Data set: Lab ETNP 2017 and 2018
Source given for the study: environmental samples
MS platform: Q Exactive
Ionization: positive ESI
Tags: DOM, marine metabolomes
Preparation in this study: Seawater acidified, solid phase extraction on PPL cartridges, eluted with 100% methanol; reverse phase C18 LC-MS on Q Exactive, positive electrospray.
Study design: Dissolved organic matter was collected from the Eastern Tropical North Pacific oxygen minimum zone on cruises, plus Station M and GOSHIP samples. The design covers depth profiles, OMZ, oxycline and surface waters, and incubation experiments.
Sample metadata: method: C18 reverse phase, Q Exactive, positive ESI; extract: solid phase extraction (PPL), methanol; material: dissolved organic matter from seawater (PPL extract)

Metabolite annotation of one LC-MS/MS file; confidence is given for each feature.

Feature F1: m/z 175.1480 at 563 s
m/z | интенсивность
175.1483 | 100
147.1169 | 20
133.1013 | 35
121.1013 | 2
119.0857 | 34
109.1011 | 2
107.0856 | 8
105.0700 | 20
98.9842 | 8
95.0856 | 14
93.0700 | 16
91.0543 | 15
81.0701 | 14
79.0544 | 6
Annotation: Ion formula C13H19+; adduct and structure open.
Possible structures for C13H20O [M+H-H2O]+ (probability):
2,5,5-trimethyl-1,3,6,7-tetrahydronaphthalen-2-ol, CC1(O)CC=C2C(=CCCC2(C)C)C1: 0.12
CC1=CC2=CC(O)CC(C)(C)C2CC1 (in silico): 0.03
other: 0.85
Annotated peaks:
79.0544 C6H7+ (loss of C7H12)
81.0701 C6H9+ (loss of C7H10)
91.0543 C7H7+ (loss of C6H12)
93.0700 C7H9+ (loss of C6H10)
95.0856 C7H11+ (loss of C6H8)
105.0700 C8H9+ (loss of C5H10)
107.0856 C8H11+ (loss of C5H8)
109.1011 C8H13+ (loss of C5H6)
119.0857 C9H11+ (loss of C4H8)
121.1013 C9H13+ (loss of C4H6)
133.1013 C10H13+ (loss of C3H6)
147.1169 C11H15+ (loss of C2H4)
175.1483 C13H19+ (precursor)

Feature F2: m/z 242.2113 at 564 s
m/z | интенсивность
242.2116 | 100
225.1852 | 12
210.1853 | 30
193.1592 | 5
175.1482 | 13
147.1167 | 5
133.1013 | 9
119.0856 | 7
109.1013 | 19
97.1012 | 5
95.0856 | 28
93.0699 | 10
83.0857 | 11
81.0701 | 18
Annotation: Ion formula C14H28NO2+; adduct and structure open.
Annotated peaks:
81.0701 C6H9+
83.0857 C6H11+
93.0699 C7H9+
95.0856 C7H11+
97.1012 C7H13+
109.1013 C8H13+
119.0856 C9H11+
133.1013 C10H13+
147.1167 C11H15+ (loss of C3H13NO2)
175.1482 C13H19+ (loss of CH9NO2)
193.1592 C13H21O+ (loss of CH7NO)
210.1853 C13H24NO+ (loss of CH4O)
225.1852 C14H25O2+ (loss of NH3)
242.2116 C14H28NO2+ (precursor)

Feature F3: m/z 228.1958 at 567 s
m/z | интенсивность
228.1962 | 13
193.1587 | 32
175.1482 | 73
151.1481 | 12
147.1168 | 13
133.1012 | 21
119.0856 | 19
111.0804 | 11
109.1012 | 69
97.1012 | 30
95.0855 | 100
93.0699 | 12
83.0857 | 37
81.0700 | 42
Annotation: Ion formula C13H26NO2+; adduct and structure open. Likely class: Fatty Acyls.
Annotated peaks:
81.0700 C6H9+
83.0857 C6H11+
93.0699 C7H9+
95.0855 C7H11+
97.1012 C7H13+
109.1012 C8H13+
111.0804 C7H11O+
119.0856 C9H11+
133.1012 C10H13+ (loss of C3H13NO2)
147.1168 C11H15+ (loss of C2H11NO2)
151.1481 C11H19+ (loss of C2H7NO2)
175.1482 C13H19+ (loss of 2 H2O + NH3)
193.1587 C13H21O+ (loss of H2O + NH3)
228.1962 C13H26NO2+ (precursor)

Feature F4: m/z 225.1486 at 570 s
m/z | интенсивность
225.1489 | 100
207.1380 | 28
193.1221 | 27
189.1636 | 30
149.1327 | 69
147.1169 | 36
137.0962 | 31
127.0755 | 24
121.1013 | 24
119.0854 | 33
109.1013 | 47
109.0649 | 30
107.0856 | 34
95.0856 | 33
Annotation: Ion formula C13H21O3+; adduct and structure open.
Annotated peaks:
95.0856 C7H11+
107.0856 C8H11+
109.0649 C7H9O+
109.1013 C8H13+
119.0854 C9H11+
121.1013 C9H13+
127.0755 C7H11O2+ (loss of C6H10O)
137.0962 C9H13O+ (loss of C4H8O2)
147.1169 C11H15+ (loss of C2H6O3)
149.1327 C11H17+ (loss of C2H4O3)
193.1221 C12H17O2+ (loss of CH4O)
207.1380 C13H19O2+ (loss of H2O)
225.1489 C13H21O3+ (precursor)

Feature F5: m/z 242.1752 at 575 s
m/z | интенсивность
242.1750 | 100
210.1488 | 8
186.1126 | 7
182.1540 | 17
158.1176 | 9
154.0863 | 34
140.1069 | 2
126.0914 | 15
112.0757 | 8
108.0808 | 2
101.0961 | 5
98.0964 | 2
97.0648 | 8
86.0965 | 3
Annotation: Ion formula C13H24NO3+; adduct and structure open.
Annotated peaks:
86.0965 C5H12N+
97.0648 C6H9O+
98.0964 C6H12N+
101.0961 C6H13O+
108.0808 C7H10N+
112.0757 C6H10NO+
126.0914 C7H12NO+
140.1069 C8H14NO+
154.0863 C8H12NO2+ (loss of C5H12O)
158.1176 C8H16NO2+ (loss of C5H8O)
182.1540 C11H20NO+ (loss of C2H4O2)
186.1126 C9H16NO3+ (loss of C4H8)
210.1488 C12H20NO2+ (loss of CH4O)
242.1750 C13H24NO3+ (precursor)

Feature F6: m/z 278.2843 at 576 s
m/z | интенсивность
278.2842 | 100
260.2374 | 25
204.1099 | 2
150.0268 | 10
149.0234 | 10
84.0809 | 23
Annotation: No confident match or formula.

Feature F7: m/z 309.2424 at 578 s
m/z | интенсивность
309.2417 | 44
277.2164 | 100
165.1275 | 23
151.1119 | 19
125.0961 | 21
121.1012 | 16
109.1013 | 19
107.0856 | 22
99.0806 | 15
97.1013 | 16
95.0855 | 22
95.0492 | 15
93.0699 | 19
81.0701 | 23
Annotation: Ion formula C19H33O3+; adduct and structure open. Likely class: Fatty Acyls.
Annotated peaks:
81.0701 C6H9+
93.0699 C7H9+
95.0492 C6H7O+
95.0855 C7H11+
97.1013 C7H13+
99.0806 C6H11O+
107.0856 C8H11+
109.1013 C8H13+
121.1012 C9H13+
125.0961 C8H13O+
151.1119 C10H15O+
165.1275 C11H17O+
277.2164 C18H29O2+ (loss of CH4O)
309.2417 C19H33O3+ (precursor)

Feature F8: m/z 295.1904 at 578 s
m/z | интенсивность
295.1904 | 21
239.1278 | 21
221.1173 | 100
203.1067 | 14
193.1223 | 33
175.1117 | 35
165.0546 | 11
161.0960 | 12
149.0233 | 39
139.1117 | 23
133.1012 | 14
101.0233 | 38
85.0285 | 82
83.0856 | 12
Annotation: Ion C17H27O4+, likely [M+H]+ of C17H26O4; structure open.
Annotated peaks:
83.0856 C6H11+
85.0285 C4H5O2+
101.0233 C4H5O3+
133.1012 C10H13+
139.1117 C9H15O+
149.0233 C8H5O3+
161.0960 C11H13O+
165.0546 C9H9O3+
175.1117 C12H15O+
193.1223 C12H17O2+
221.1173 C13H17O3+ (loss of C4H10O)
239.1278 C13H19O4+ (loss of C4H8)
295.1904 C17H27O4+ (precursor)

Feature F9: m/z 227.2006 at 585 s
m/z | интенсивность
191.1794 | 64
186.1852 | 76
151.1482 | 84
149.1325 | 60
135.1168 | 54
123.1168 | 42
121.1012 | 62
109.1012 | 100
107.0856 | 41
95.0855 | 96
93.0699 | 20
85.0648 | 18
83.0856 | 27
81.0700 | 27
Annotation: Ion C14H27O2+, likely [M+H]+ of C14H26O2; structure open.
Annotated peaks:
81.0700 C6H9+
83.0856 C6H11+
85.0648 C5H9O+
93.0699 C7H9+
95.0855 C7H11+
107.0856 C8H11+
109.1012 C8H13+
121.1012 C9H13+
123.1168 C9H15+
149.1325 C11H17+ (loss of C3H10O2)
151.1482 C11H19+ (loss of C3H8O2)
191.1794 C14H23+ (loss of 2 H2O)

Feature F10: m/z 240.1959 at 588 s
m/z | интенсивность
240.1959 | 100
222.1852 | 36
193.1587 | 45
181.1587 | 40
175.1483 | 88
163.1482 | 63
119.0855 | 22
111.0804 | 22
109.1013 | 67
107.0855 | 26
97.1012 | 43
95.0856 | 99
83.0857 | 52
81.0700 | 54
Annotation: Ion formula C14H26NO2+; adduct and structure open.
Annotated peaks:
81.0700 C6H9+
83.0857 C6H11+
95.0856 C7H11+
97.1012 C7H13+
107.0855 C8H11+
109.1013 C8H13+
111.0804 C7H11O+
119.0855 C9H11+
163.1482 C12H19+ (loss of C2H7NO2)
175.1483 C13H19+ (loss of CH7NO2)
181.1587 C12H21O+ (loss of C2H5NO)
193.1587 C13H21O+ (loss of CH5NO)
222.1852 C14H24NO+ (loss of H2O)
240.1959 C14H26NO2+ (precursor)

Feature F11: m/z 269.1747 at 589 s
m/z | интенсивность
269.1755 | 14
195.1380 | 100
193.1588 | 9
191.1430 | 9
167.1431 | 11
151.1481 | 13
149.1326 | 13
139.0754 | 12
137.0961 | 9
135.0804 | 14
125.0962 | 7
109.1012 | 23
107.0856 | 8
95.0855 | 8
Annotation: Ion C15H25O4+, likely [M+H]+ of C15H24O4; structure open.
Annotated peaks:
95.0855 C7H11+
107.0856 C8H11+
109.1012 C8H13+
125.0962 C8H13O+
135.0804 C9H11O+
137.0961 C9H13O+
139.0754 C8H11O2+
149.1326 C11H17+
151.1481 C11H19+
167.1431 C11H19O+
191.1430 C13H19O+ (loss of C2H6O3)
193.1588 C13H21O+ (loss of C2H4O3)
195.1380 C12H19O2+ (loss of C3H6O2)
269.1755 C15H25O4+ (precursor)

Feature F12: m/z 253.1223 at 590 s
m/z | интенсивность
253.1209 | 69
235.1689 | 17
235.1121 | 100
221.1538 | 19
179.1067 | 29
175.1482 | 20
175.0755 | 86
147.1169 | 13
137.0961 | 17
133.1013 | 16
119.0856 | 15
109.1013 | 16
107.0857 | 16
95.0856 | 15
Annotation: Not annotated.
